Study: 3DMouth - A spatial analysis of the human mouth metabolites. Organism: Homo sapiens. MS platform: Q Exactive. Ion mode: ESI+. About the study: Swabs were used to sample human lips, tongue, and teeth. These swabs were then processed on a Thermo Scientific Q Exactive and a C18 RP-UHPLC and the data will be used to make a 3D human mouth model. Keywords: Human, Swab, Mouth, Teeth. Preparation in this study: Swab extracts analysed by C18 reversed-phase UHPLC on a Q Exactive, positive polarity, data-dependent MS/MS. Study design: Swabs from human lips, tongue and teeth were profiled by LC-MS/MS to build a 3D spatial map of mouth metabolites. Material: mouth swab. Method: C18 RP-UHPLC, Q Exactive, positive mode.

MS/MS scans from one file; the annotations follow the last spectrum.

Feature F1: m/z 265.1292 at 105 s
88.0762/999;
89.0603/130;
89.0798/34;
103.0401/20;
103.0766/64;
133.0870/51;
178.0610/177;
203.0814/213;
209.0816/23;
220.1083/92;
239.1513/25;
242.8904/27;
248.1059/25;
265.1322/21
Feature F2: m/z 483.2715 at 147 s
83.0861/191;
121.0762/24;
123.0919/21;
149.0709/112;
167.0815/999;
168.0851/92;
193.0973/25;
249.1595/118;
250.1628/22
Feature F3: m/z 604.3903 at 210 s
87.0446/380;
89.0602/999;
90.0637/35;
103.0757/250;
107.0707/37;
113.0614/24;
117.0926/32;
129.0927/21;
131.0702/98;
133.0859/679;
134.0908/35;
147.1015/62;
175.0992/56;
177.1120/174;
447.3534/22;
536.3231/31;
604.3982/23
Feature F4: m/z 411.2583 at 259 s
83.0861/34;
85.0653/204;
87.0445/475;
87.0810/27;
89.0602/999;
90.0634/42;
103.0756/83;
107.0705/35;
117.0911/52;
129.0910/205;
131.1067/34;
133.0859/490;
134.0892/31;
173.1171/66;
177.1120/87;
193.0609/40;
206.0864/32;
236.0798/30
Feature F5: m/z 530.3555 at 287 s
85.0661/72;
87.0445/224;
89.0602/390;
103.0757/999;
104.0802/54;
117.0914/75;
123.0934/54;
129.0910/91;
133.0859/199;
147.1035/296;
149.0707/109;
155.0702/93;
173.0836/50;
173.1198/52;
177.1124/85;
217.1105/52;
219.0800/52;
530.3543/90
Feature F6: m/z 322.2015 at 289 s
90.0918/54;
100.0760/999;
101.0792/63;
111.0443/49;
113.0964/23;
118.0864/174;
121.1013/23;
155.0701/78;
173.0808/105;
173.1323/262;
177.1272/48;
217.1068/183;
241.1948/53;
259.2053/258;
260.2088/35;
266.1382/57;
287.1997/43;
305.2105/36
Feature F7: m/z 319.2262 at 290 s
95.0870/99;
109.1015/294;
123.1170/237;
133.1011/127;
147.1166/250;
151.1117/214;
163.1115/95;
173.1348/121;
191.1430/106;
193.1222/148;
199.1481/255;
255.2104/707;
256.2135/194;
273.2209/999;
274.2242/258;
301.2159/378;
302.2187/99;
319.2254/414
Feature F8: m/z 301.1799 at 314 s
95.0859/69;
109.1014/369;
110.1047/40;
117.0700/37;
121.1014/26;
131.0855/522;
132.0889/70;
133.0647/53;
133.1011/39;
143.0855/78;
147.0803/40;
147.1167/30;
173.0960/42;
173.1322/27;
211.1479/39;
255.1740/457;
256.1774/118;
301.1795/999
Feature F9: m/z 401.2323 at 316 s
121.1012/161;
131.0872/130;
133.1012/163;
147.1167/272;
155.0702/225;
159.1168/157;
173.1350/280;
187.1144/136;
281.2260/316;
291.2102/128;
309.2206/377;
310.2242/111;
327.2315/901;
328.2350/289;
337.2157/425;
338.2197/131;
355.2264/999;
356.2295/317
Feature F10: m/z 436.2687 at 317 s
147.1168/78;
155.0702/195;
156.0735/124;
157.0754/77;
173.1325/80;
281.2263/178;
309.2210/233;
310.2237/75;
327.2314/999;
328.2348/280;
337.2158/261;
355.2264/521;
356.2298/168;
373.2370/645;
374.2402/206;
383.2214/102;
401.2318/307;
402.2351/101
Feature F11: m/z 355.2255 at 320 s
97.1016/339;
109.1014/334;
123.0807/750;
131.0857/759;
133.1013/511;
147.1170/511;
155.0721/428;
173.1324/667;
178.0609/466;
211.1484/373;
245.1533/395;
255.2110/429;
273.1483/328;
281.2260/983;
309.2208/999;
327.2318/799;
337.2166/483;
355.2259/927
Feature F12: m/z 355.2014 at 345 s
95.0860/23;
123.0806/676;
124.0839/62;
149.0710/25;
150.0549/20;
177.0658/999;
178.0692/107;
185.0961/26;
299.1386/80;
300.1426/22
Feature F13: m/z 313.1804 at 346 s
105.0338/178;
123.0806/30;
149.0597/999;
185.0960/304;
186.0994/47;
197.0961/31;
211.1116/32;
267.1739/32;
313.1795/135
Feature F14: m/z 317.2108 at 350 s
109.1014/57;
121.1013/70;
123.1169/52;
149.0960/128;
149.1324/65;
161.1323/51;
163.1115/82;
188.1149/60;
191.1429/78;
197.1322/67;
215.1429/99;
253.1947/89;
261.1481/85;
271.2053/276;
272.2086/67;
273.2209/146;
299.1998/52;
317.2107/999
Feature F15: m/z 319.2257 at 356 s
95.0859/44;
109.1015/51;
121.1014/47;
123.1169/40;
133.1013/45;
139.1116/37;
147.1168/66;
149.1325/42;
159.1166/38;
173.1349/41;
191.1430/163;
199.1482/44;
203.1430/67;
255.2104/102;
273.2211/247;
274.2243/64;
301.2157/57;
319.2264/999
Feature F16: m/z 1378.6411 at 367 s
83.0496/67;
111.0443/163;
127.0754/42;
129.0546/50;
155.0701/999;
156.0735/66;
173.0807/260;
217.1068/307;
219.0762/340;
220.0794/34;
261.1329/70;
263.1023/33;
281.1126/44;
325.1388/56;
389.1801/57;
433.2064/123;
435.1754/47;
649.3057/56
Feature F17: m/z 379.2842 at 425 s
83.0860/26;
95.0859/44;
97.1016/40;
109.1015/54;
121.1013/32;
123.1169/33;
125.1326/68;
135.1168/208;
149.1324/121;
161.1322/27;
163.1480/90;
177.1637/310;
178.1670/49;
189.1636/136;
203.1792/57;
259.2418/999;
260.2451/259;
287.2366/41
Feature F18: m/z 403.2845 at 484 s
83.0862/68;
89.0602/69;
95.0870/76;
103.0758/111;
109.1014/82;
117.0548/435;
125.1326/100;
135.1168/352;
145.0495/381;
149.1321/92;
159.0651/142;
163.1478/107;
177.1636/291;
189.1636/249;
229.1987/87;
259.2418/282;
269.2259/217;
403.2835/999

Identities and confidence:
F1 (265.1292): Ion C12H17N4O3+, likely [M+H]+ of C12H16N4O3; structure open.
Peak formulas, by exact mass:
m/z 265.1322 precursor
m/z 220.1083 C11H14N3O2+ (CH3NO lost)
m/z 203.0814 C11H11N2O2+ (CH6N2O lost)
m/z 178.0610 C8H8N3O2+ (C4H9NO lost)
m/z 103.0766 C5H11O2+ (C7H6N4O lost)
m/z 88.0762 C4H10NO+ (C8H7N3O2 lost)
Chance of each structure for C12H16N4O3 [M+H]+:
NC(=O)Nc1cccc(NC(=O)N2CCOCC2)c1 (in silico) (0.10)
NC(=O)Nc1ccc(NC(=O)N2CCOCC2)cc1 (in silico) (0.03)
not listed (0.87)
F2 (483.2715): Unassigned.
F3 (604.3903): Ion C27H58NO13+, likely [M+NH4]+ of C27H54O13; structure open.
Peak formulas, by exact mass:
m/z 604.3982 precursor
m/z 177.1120 C8H17O4+
m/z 147.1015 C7H15O3+
m/z 133.0859 C6H13O3+
m/z 131.0702 C6H11O3+
m/z 103.0757 C5H11O2+
m/z 89.0602 C4H9O2+
m/z 87.0446 C4H7O2+
Chance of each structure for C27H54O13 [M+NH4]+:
CC(C)(C)OC(=O)CCOCCOCCOCCOCCOCCOCCOCCOCCOCCOCCO (0.29)
C=CCOCCOCCOCCOCCOCCOCCOCCOCCOCCOCCOCCOCCO (0.14)
COC(=O)CCOCCOCCOCCOCCOCCOCCOCCOCCOCCOCCOC(C)C (0.08)
not listed (0.49)
F4 (411.2583): Ion C19H39O9+, likely [M+H]+ of C19H38O9; structure open.
Peak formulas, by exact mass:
m/z 177.1120 C8H17O4+
m/z 173.1171 C9H17O3+
m/z 133.0859 C6H13O3+
m/z 129.0910 C7H13O2+
m/z 117.0911 C6H13O2+
m/z 103.0756 C5H11O2+
m/z 89.0602 C4H9O2+
m/z 87.0445 C4H7O2+
m/z 85.0653 C5H9O+
Chance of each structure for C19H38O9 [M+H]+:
C=CCOCCOCCOCCOCCOCCOCCOCCOCCO (0.41)
C=C(C)OCCOCCOCCOCCOCCOCCOCCOCCO (0.05)
not listed (0.54)
F5 (530.3555): Composition C24H52NO11+; not identified further.
Peak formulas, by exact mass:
m/z 530.3543 precursor
m/z 219.0800 C16H11O+
m/z 177.1124 C8H17O4+
m/z 133.0859 C6H13O3+
m/z 129.0910 C7H13O2+
m/z 117.0914 C6H13O2+
m/z 103.0757 C5H11O2+
m/z 89.0602 C4H9O2+
m/z 87.0445 C4H7O2+
m/z 85.0661 C5H9O+
F6 (322.2015): Ion C18H28NO4+, likely [M+H]+ of C18H27NO4; structure open.
Peak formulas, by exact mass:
m/z 266.1382 C14H20NO4+ (C4H8 lost)
m/z 177.1272 C12H17O+ (C6H11NO3 lost)
m/z 173.1323 C13H17+ (C5H11NO4 lost)
m/z 173.0808 C8H13O4+ (C10H15N lost)
m/z 118.0864 C5H12NO2+
m/z 111.0443 C6H7O2+
m/z 100.0760 C5H10NO+
m/z 90.0918 C4H12NO+
F7 (319.2262): Composition C20H31O3+; not identified further.
Peak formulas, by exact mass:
m/z 319.2254 precursor
m/z 301.2159 C20H29O2+ (H2O lost)
m/z 273.2209 C19H29O+ (CH2O2 lost)
m/z 255.2104 C19H27+ (CH2O2 + H2O lost)
m/z 199.1481 C15H19+ (C5H12O3 lost)
m/z 193.1222 C12H17O2+ (C8H14O lost)
m/z 191.1430 C13H19O+ (C7H12O2 lost)
m/z 163.1115 C11H15O+ (C9H16O2 lost)
m/z 151.1117 C10H15O+ (C10H16O2 lost)
m/z 147.1166 C11H15+ (C9H16O3 lost)
m/z 133.1011 C10H13+ (C10H18O3 lost)
m/z 123.1170 C9H15+ (C11H16O3 lost)
m/z 109.1015 C8H13+
F8 (301.1799): Composition C19H25O3+; not identified further.
Peak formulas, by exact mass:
m/z 301.1795 precursor
m/z 255.1740 C18H23O+ (CH2O2 lost)
m/z 211.1479 C16H19+ (C3H6O3 lost)
m/z 173.1322 C13H17+ (C6H8O3 lost)
m/z 173.0960 C12H13O+ (C7H12O2 lost)
m/z 147.1167 C11H15+ (C8H10O3 lost)
m/z 147.0803 C10H11O+ (C9H14O2 lost)
m/z 143.0855 C11H11+ (C8H14O3 lost)
m/z 133.1011 C10H13+ (C9H12O3 lost)
m/z 133.0647 C9H9O+ (C10H16O2 lost)
m/z 131.0855 C10H11+ (C9H14O3 lost)
m/z 121.1014 C9H13+ (C10H12O3 lost)
m/z 117.0700 C9H9+ (C10H16O3 lost)
m/z 109.1014 C8H13+ (C11H12O3 lost)
m/z 95.0859 C7H11+
F9 (401.2323): Tentative composition C24H33O5+. Possibly an in-source product of F10.
Peak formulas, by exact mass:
m/z 355.2264 C23H31O3+ (CH2O2 lost)
m/z 337.2157 C23H29O2+ (CH2O2 + H2O lost)
m/z 327.2315 C22H31O2+ (C2H2O3 lost)
m/z 309.2206 C22H29O+ (C2H4O4 lost)
m/z 291.2102 C22H27+ (C2H6O5 lost)
m/z 281.2260 C21H29+ (C3H4O5 lost)
m/z 159.1168 C12H15+
m/z 147.1167 C11H15+
m/z 133.1012 C10H13+
m/z 121.1012 C9H13+
F10 (436.2687): Ion C24H38NO6+, likely [M+NH4]+ of C24H34O6; structure open.
Peak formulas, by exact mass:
m/z 401.2318 C24H33O5+ (H2O + NH3 lost)
m/z 383.2214 C24H31O4+ (2 H2O + NH3 lost)
m/z 373.2370 C23H33O4+ (CH5NO2 lost)
m/z 355.2264 C23H31O3+ (CH7NO3 lost)
m/z 337.2158 C23H29O2+ (CH9NO4 lost)
m/z 327.2314 C22H31O2+ (C2H7NO4 lost)
m/z 309.2210 C22H29O+ (C2H9NO5 lost)
m/z 281.2263 C21H29+ (C3H9NO6 lost)
m/z 173.1325 C13H17+
m/z 147.1168 C11H15+
Chance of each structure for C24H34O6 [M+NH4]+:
CC(C)C1=CC23CCC4C(C)(C(=O)O)CCCC4(C)C2CC1C(C(=O)O)C3C(=O)O (0.36)
CC(C)C1=CC23CCC4C(C)(C(=O)O)CCCC4(C)C2CC1C(OC=O)C3C(=O)O (0.06)
CC(C)C12C=C3C(CC4C(C)(C(=O)O)CCCC4(C)C3CC1)C(C(=O)O)C2C(=O)O (0.04)
not listed (0.54)
F11 (355.2255): Composition C23H31O3+; not identified further.
Peak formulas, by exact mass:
m/z 355.2259 precursor
m/z 337.2166 C23H29O2+ (H2O lost)
m/z 327.2318 C22H31O2+ (CO lost)
m/z 309.2208 C22H29O+ (CH2O2 lost)
m/z 281.2260 C21H29+ (C2H2O3 lost)
m/z 273.1483 C17H21O3+ (C6H10 lost)
m/z 255.2110 C19H27+ (C4H4O3 lost)
m/z 245.1533 C16H21O2+ (C7H10O lost)
m/z 211.1484 C16H19+ (C7H12O3 lost)
m/z 173.1324 C13H17+ (C10H14O3 lost)
m/z 147.1170 C11H15+
m/z 133.1013 C10H13+
m/z 131.0857 C10H11+
m/z 123.0807 C8H11O+
m/z 109.1014 C8H13+
m/z 97.1016 C7H13+
Chance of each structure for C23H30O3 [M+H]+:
CC(C)c1ccc2c(c1)CCC1C2(C)CCCC1(C)C1CC(=O)OC1=O (in silico) (0.10)
not listed (0.90)
F12 (355.2014): Composition C21H27N2O3+; not identified further.
Peak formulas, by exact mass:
m/z 299.1386 C17H19N2O3+ (C4H8 lost)
m/z 177.0658 C9H9N2O2+ (C12H18O lost)
m/z 123.0806 C8H11O+
F13 (313.1804): Composition C20H25O3+; not identified further.
Peak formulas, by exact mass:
m/z 313.1795 precursor
m/z 185.0960 C13H13O+ (C7H12O2 lost)
m/z 149.0597 C9H9O2+ (C11H16O lost)
m/z 105.0338 C7H5O+
F14 (317.2108): Composition C20H29O3+; not identified further.
Peak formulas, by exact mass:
m/z 317.2107 precursor
m/z 299.1998 C20H27O2+ (H2O lost)
m/z 273.2209 C19H29O+ (CO2 lost)
m/z 271.2053 C19H27O+ (CH2O2 lost)
m/z 261.1481 C16H21O3+ (C4H8 lost)
m/z 253.1947 C19H25+ (CH2O2 + H2O lost)
m/z 215.1429 C15H19O+ (C5H10O2 lost)
m/z 197.1322 C15H17+ (C5H12O3 lost)
m/z 191.1429 C13H19O+ (C7H10O2 lost)
m/z 163.1115 C11H15O+ (C9H14O2 lost)
m/z 161.1323 C12H17+ (C8H12O3 lost)
m/z 149.1324 C11H17+ (C9H12O3 lost)
m/z 149.0960 C10H13O+ (C10H16O2 lost)
m/z 123.1169 C9H15+ (C11H14O3 lost)
m/z 121.1013 C9H13+ (C11H16O3 lost)
m/z 109.1014 C8H13+
F15 (319.2257): Composition C20H31O3+; not identified further. Class: Prenol lipids.
Peak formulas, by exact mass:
m/z 319.2264 precursor
m/z 301.2157 C20H29O2+ (H2O lost)
m/z 273.2211 C19H29O+ (CH2O2 lost)
m/z 255.2104 C19H27+ (CH2O2 + H2O lost)
m/z 203.1430 C14H19O+ (C6H12O2 lost)
m/z 199.1482 C15H19+ (C5H12O3 lost)
m/z 191.1430 C13H19O+ (C7H12O2 lost)
m/z 159.1166 C12H15+ (C8H16O3 lost)
m/z 149.1325 C11H17+ (C9H14O3 lost)
m/z 147.1168 C11H15+ (C9H16O3 lost)
m/z 139.1116 C9H15O+ (C11H16O2 lost)
m/z 133.1013 C10H13+ (C10H18O3 lost)
m/z 123.1169 C9H15+ (C11H16O3 lost)
m/z 121.1014 C9H13+ (C11H18O3 lost)
m/z 109.1015 C8H13+
m/z 95.0859 C7H11+
F16 (1378.6411): Unassigned.
F17 (379.2842): Ion C23H39O4+, likely [M+H]+ of C23H38O4; structure open.
Peak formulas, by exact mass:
m/z 287.2366 C20H31O+ (C3H8O3 lost)
m/z 259.2418 C19H31+ (C4H8O4 lost)
m/z 203.1792 C15H23+ (C8H16O4 lost)
m/z 189.1636 C14H21+ (C9H18O4 lost)
m/z 177.1637 C13H21+
m/z 163.1480 C12H19+
m/z 149.1324 C11H17+
m/z 135.1168 C10H15+
m/z 125.1326 C9H17+
m/z 109.1015 C8H13+
m/z 97.1016 C7H13+
m/z 95.0859 C7H11+
F18 (403.2845): Composition C25H39O4+; not identified further.
Peak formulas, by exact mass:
m/z 403.2835 precursor
m/z 269.2259 C20H29+ (C5H10O4 lost)
m/z 259.2418 C19H31+ (C6H8O4 lost)
m/z 189.1636 C14H21+
m/z 177.1636 C13H21+
m/z 163.1478 C12H19+
m/z 159.0651 C7H11O4+
m/z 149.1321 C11H17+
m/z 145.0495 C6H9O4+
m/z 135.1168 C10H15+
m/z 125.1326 C9H17+
m/z 117.0548 C5H9O3+
m/z 109.1014 C8H13+
m/z 103.0758 C5H11O2+
m/z 95.0870 C7H11+
m/z 83.0862 C6H11+
